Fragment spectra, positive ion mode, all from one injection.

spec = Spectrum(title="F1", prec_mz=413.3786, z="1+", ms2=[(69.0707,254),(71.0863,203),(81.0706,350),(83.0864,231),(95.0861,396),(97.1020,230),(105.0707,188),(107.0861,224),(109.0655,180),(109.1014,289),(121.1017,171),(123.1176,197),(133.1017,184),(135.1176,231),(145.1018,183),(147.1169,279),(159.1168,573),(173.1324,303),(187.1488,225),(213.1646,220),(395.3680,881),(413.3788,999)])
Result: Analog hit: 7alpha-Hydroxycholesterol | CC(C)CCCC(C)C1CCC2C3C(O)C=C4CC(O)CCC4(C)C3CCC12C | [M+H-H2O]+ | delta +28.0313 | +C2H4. Ion formula C29H49O+. The scaffold is a hypothesis. Elutes at 4 s.
Peak assignments: 69.0707 = C5H9+; 71.0863 = C5H11+; 81.0706 = C6H9+; 83.0864 = C6H11+; 95.0861 = C7H11+; 97.1020 = C7H13+; 105.0707 = C8H9+; 107.0861 = C8H11+; 109.1014 = C8H13+; 121.1017 = C9H13+; 123.1176 = C9H15+; 133.1017 = C10H13+; 135.1176 = C10H15+; 145.1018 = C11H13+; 147.1169 = C11H15+; 159.1168 = C12H15+; 173.1324 = C13H17+; 187.1488 = C14H19+; 213.1646 = C16H21+; 395.3680 = C29H47+ loss of H2O; 413.3788 = precursor

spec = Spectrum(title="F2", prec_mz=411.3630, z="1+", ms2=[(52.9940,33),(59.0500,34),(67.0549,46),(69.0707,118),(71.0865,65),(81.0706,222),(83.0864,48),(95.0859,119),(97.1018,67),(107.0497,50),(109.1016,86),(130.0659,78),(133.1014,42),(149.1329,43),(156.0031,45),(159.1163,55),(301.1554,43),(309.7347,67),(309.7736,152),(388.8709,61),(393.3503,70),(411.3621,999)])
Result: Composition C29H47O+; not identified further. This ion alone may not settle the call. Confidence 0.94. Elutes at 5 s.
Peak assignments: 59.0500 = C3H7O+; 67.0549 = C5H7+; 69.0707 = C5H9+; 71.0865 = C5H11+; 81.0706 = C6H9+; 83.0864 = C6H11+; 95.0859 = C7H11+; 97.1018 = C7H13+; 107.0497 = C7H7O+; 109.1016 = C8H13+; 133.1014 = C10H13+; 149.1329 = C11H17+; 159.1163 = C12H15+; 411.3621 = precursor

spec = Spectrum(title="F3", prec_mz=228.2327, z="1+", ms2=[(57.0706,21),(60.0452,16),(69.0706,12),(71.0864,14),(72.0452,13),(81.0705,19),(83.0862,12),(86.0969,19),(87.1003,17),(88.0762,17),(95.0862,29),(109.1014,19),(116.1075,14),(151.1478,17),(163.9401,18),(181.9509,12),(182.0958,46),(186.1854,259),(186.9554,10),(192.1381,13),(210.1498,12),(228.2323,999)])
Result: Ion C14H30NO+, likely [M+H]+ of C14H29NO; structure open. Confidence 0.96. Elutes at 7 s.
Chance of each structure for C14H29NO [M+H]+: 0.19 N-propan-2-ylundecanamide, CCCCCCCCCCC(=O)NC(C)C; 0.08 N-propylundecanamide, CCCCCCCCCCC(=O)NCCC; 0.04 NN-Dimethyllauramide, CCCCCCCCCCCC(=O)N(C)C; 0.69 other
Peak assignments: 57.0706 = C4H9+ loss of C10H21NO; 60.0452 = C2H6NO+ loss of C12H24; 69.0706 = C5H9+ loss of C9H21NO; 71.0864 = C5H11+ loss of C9H19NO; 72.0452 = C3H6NO+ loss of C11H24; 81.0705 = C6H9+ loss of C8H21NO; 83.0862 = C6H11+ loss of C8H19NO; 86.0969 = C5H12N+ loss of C9H18O; 88.0762 = C4H10NO+ loss of C10H20; 95.0862 = C7H11+ loss of C7H19NO; 109.1014 = C8H13+ loss of C6H17NO; 116.1075 = C6H14NO+ loss of C8H16; 151.1478 = C11H19+ loss of C3H11NO; 186.1854 = C11H24NO+ loss of C3H6; 228.2323 = precursor

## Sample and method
Acquired on: Q Exactive
Run type: standard
Material: phenylalanine-conjugated bile acid standard
Dataset: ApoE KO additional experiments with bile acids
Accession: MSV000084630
